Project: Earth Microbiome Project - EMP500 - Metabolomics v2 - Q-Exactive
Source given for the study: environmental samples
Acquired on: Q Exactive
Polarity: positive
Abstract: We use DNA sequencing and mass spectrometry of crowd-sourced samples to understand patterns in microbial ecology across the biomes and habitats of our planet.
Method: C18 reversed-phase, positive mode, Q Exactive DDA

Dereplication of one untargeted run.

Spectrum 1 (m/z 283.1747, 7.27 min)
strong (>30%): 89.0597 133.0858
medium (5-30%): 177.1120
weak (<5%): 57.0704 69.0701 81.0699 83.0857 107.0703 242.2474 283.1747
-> C12H26O7, seen as [M+H]+. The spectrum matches Hexaethylene glycol, OCCOCCOCCOCCOCCOCCO (MSI level 2).
Peak formulas, by exact mass: m/z 283.1747 C12H27O7+ precursor | m/z 177.1120 C8H17O4+ (*CCOCCOCCOCCO) | m/z 89.0597 C4H9O2+ (*CCOCCO)

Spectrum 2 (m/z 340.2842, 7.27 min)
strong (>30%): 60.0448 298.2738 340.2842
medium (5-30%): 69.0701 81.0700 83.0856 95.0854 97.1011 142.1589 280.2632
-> Likely formula C20H37NO3 ([M+H]+, ion C20H38NO3+). Confidence 0.80.
Peak formulas, by exact mass: m/z 340.2842 C20H38NO3+ precursor | m/z 298.2738 C18H36NO2+ (loss of C2H2O) | m/z 280.2632 C18H34NO+ (loss of C2H4O2) | m/z 142.1589 C9H20N+ | m/z 97.1011 C7H13+ | m/z 95.0854 C7H11+ | m/z 83.0856 C6H11+ | m/z 81.0700 C6H9+ | m/z 69.0701 C5H9+ | m/z 60.0448 C2H6NO+

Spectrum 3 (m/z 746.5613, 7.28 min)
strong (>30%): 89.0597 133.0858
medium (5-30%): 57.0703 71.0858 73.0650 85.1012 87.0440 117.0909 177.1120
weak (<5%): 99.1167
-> Likely formula C37H76O13 ([M+NH4]+, ion C37H80NO13+). Class: Organooxygen compounds. Confidence 0.98.
Candidates for C37H76O13 [M+NH4]+, with the chance of each: CCCCCCCCCCCCCOCCOCCOCCOCCOCCOCCOCCOCCOCCOCCOCCOCCO 0.30 | CC(C)CCCCCCCCCCOCCOCCOCCOCCOCCOCCOCCOCCOCCOCCOCCOCCO 0.06 | none of these 0.64
Peak formulas, by exact mass: m/z 177.1120 C8H17O4+ | m/z 117.0909 C6H13O2+ | m/z 89.0597 C4H9O2+ | m/z 87.0440 C4H7O2+ | m/z 85.1012 C6H13+ | m/z 73.0650 C4H9O+ | m/z 71.0858 C5H11+ | m/z 57.0703 C4H9+

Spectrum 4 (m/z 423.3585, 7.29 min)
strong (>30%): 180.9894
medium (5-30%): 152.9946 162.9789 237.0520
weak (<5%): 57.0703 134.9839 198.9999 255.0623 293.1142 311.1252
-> Unassigned.

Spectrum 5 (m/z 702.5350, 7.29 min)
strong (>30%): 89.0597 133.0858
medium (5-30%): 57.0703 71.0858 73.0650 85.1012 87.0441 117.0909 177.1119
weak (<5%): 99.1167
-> Likely formula C35H72O12 ([M+NH4]+, ion C35H76NO12+). Class: Organooxygen compounds. Confidence 0.96.
Candidates for C35H72O12 [M+NH4]+, with the chance of each: CCCCCCCCCCCCCOCCOCCOCCOCCOCCOCCOCCOCCOCCOCCOCCO 0.30 | CC(C)CCCCCCCCCCOCCOCCOCCOCCOCCOCCOCCOCCOCCOCCOCCO 0.08 | none of these 0.62
Peak formulas, by exact mass: m/z 177.1119 C8H17O4+ | m/z 117.0909 C6H13O2+ | m/z 99.1167 C7H15+ | m/z 89.0597 C4H9O2+ | m/z 87.0441 C4H7O2+ | m/z 85.1012 C6H13+ | m/z 73.0650 C4H9O+ | m/z 71.0858 C5H11+ | m/z 57.0703 C4H9+

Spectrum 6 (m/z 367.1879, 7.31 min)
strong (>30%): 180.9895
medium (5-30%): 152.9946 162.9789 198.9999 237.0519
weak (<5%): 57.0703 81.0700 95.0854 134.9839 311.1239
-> Likely formula C16H31O7P ([M+H]+, ion C16H32O7P+). Confidence 0.93.
Candidates for C16H31O7P [M+H]+, with the chance of each: CCCCOC(=O)CC(C(=O)O)P(=O)(OCCCC)OCCCC (in silico) 0.07 | CCCCOC(=O)CC(C(=O)OCCCC)P(=O)(OCC)OCC (in silico) 0.05 | none of these 0.88
Peak formulas, by exact mass: m/z 237.0519 C8H14O6P+ | m/z 198.9999 C4H8O7P+ | m/z 180.9895 C4H6O6P+ | m/z 162.9789 C4H4O5P+ | m/z 152.9946 C3H6O5P+

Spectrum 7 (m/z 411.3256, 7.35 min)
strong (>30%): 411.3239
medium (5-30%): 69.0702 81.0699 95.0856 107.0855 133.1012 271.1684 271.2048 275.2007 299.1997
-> Ion formula C28H43O2+; adduct and structure open. Confidence 1.00.
Peak formulas, by exact mass: m/z 411.3239 C28H43O2+ precursor | m/z 299.1997 C20H27O2+ | m/z 275.2007 C18H27O2+ | m/z 271.2048 C19H27O+ | m/z 271.1684 C18H23O2+ | m/z 107.0855 C8H11+ | m/z 95.0856 C7H11+ | m/z 81.0699 C6H9+ | m/z 69.0702 C5H9+

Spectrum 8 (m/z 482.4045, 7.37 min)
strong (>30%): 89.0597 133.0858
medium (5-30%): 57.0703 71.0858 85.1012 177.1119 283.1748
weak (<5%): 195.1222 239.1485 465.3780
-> Likely formula C25H52O7 ([M+NH4]+, ion C25H56NO7+). Confidence 1.00.
Candidates for C25H52O7 [M+NH4]+, with the chance of each: CCCCCCCCCCCCCOCCOCCOCCOCCOCCOCCO 0.30 | CC(C)CCCCCCCCCCOCCOCCOCCOCCOCCOCCO 0.11 | none of these 0.59
Peak formulas, by exact mass: m/z 283.1748 C12H27O7+ | m/z 85.1012 C6H13+ | m/z 71.0858 C5H11+ | m/z 57.0703 C4H9+

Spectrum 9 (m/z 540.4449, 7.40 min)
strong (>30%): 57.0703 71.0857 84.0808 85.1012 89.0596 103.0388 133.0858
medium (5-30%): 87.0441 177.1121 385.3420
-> Ion formula C28H62NO8+; adduct and structure open. Confidence 1.00.
Peak formulas, by exact mass: m/z 103.0388 C4H7O3+ | m/z 87.0441 C4H7O2+ | m/z 85.1012 C6H13+ | m/z 71.0857 C5H11+ | m/z 57.0703 C4H9+

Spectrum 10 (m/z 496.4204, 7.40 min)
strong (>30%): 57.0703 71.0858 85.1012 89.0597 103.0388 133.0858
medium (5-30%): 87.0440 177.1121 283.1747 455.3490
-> Likely formula C26H54O7 ([M+NH4]+, ion C26H58NO7+). Confidence 0.98.
Candidates for C26H54O7 [M+NH4]+, with the chance of each: 3,6,9,12,15,18-Hexaoxadotriacontan-1-ol, CCCCCCCCCCCCCCOCCOCCOCCOCCOCCOCCO 0.48 | none of these 0.52
Peak formulas, by exact mass: m/z 283.1747 C12H27O7+ | m/z 103.0388 C4H7O3+ | m/z 87.0440 C4H7O2+ | m/z 85.1012 C6H13+ | m/z 71.0858 C5H11+ | m/z 57.0703 C4H9+

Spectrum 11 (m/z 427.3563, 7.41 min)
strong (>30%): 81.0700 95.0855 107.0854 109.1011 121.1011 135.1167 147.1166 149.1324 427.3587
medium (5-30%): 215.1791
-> Ion formula C29H47O2+; adduct and structure open. Confidence 0.97.
Peak formulas, by exact mass: m/z 427.3587 C29H47O2+ precursor | m/z 215.1791 C16H23+ | m/z 149.1324 C11H17+ | m/z 147.1166 C11H15+ | m/z 135.1167 C10H15+ | m/z 109.1011 C8H13+ | m/z 107.0854 C8H11+ | m/z 95.0855 C7H11+ | m/z 81.0700 C6H9+

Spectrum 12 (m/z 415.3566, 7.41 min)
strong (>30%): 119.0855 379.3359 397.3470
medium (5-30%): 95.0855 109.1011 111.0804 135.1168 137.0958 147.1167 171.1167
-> Likely formula C28H46O2 ([M+H]+, ion C28H47O2+). Confidence 0.88.
Peak formulas, by exact mass: m/z 397.3470 C28H45O+ (loss of H2O) | m/z 379.3359 C28H43+ (loss of 2 H2O) | m/z 171.1167 C13H15+ | m/z 147.1167 C11H15+ | m/z 137.0958 C9H13O+ | m/z 135.1168 C10H15+ | m/z 119.0855 C9H11+ | m/z 111.0804 C7H11O+ | m/z 109.1011 C8H13+ | m/z 95.0855 C7H11+

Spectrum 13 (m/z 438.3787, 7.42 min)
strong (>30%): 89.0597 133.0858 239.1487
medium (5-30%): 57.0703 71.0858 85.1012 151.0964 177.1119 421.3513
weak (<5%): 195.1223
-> Likely formula C23H48O6 ([M+NH4]+, ion C23H52NO6+). Confidence 0.91.
Candidates for C23H48O6 [M+NH4]+, with the chance of each: 2-[2-[2-[2-(2-tridecoxyethoxy)ethoxy]ethoxy]ethoxy]ethanol, CCCCCCCCCCCCCOCCOCCOCCOCCOCCO 0.30 | CCCCCCCCCCCC(C)OCCOCCOCCOCCOCCO (in silico) 0.07 | none of these 0.63
Peak formulas, by exact mass: m/z 421.3513 C23H49O6+ (loss of NH3) | m/z 239.1487 C10H23O6+ | m/z 195.1223 C8H19O5+ | m/z 151.0964 C6H15O4+ | m/z 85.1012 C6H13+ | m/z 71.0858 C5H11+ | m/z 57.0703 C4H9+

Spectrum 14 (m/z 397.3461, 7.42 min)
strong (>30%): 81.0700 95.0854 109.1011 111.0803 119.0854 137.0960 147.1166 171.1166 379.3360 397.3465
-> Ion formula C28H45O+; adduct and structure open. Confidence 1.00. May be an in-source fragment of 12.
Peak formulas, by exact mass: m/z 397.3465 C28H45O+ precursor | m/z 379.3360 C28H43+ (loss of H2O) | m/z 171.1166 C13H15+ | m/z 147.1166 C11H15+ | m/z 137.0960 C9H13O+ | m/z 119.0854 C9H11+ | m/z 111.0803 C7H11O+ | m/z 109.1011 C8H13+ | m/z 95.0854 C7H11+ | m/z 81.0700 C6H9+

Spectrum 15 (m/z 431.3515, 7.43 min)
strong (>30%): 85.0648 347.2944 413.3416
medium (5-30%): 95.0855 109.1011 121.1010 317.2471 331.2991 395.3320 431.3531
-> Ion formula C28H47O3+; adduct and structure open. Confidence 1.00.
Peak formulas, by exact mass: m/z 431.3531 C28H47O3+ precursor | m/z 413.3416 C28H45O2+ (loss of H2O) | m/z 395.3320 C28H43O+ (loss of 2 H2O) | m/z 347.2944 C23H39O2+ (loss of C5H8O) | m/z 331.2991 C23H39O+ | m/z 317.2471 C21H33O2+ | m/z 109.1011 C8H13+ | m/z 95.0855 C7H11+ | m/z 85.0648 C5H9O+

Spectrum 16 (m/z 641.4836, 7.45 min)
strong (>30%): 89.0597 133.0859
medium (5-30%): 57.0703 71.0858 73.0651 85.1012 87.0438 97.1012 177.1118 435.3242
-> Likely formula C33H68O11 ([M+H]+, ion C33H69O11+). Confidence 0.96.
Candidates for C33H68O11 [M+H]+, with the chance of each: C13-Alcohol-10-ethoxylate, CCCCCCCCCCCCCOCCOCCOCCOCCOCCOCCOCCOCCOCCOCCO 0.30 | CC(C)CCCCCCCCCCOCCOCCOCCOCCOCCOCCOCCOCCOCCOCCO 0.07 | none of these 0.63
Peak formulas, by exact mass: m/z 177.1118 C8H17O4+ | m/z 97.1012 C7H13+ | m/z 89.0597 C4H9O2+ | m/z 87.0438 C4H7O2+ | m/z 85.1012 C6H13+ | m/z 73.0651 C4H9O+ | m/z 71.0858 C5H11+ | m/z 57.0703 C4H9+

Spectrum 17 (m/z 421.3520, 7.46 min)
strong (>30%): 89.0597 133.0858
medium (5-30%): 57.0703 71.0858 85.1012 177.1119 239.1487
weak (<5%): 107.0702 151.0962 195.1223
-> Likely formula C23H48O6 ([M+H]+, ion C23H49O6+). Class: Organooxygen compounds. Confidence 0.99.
Candidates for C23H48O6 [M+H]+, with the chance of each: 2-[2-[2-[2-(2-tridecoxyethoxy)ethoxy]ethoxy]ethoxy]ethanol, CCCCCCCCCCCCCOCCOCCOCCOCCOCCO 0.48 | none of these 0.52
Peak formulas, by exact mass: m/z 239.1487 C10H23O6+ | m/z 151.0962 C6H15O4+ | m/z 85.1012 C6H13+ | m/z 71.0858 C5H11+ | m/z 57.0703 C4H9+

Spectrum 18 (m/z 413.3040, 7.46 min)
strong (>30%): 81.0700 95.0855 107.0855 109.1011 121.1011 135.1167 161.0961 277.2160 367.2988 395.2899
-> Unknown.

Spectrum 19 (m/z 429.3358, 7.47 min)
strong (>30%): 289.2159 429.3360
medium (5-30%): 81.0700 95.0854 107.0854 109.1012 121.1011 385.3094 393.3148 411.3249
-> Ion formula C28H45O3+; adduct and structure open. Confidence 1.00.
Peak formulas, by exact mass: m/z 429.3360 C28H45O3+ precursor | m/z 411.3249 C28H43O2+ (loss of H2O) | m/z 393.3148 C28H41O+ (loss of 2 H2O) | m/z 385.3094 C26H41O2+ (loss of C2H4O) | m/z 289.2159 C19H29O2+ | m/z 109.1012 C8H13+ | m/z 107.0854 C8H11+ | m/z 95.0854 C7H11+ | m/z 81.0700 C6H9+

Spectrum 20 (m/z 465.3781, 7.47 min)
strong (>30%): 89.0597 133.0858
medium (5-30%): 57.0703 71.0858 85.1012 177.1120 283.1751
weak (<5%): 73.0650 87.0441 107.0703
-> Likely formula C25H52O7 ([M+H]+, ion C25H53O7+). Confidence 0.97.
Candidates for C25H52O7 [M+H]+, with the chance of each: CCCCCCCCCCCCCOCCOCCOCCOCCOCCOCCO 0.30 | CC(C)CCCCCCCCCCOCCOCCOCCOCCOCCOCCO 0.12 | none of these 0.58
Peak formulas, by exact mass: m/z 283.1751 C12H27O7+ | m/z 85.1012 C6H13+ | m/z 71.0858 C5H11+ | m/z 57.0703 C4H9+
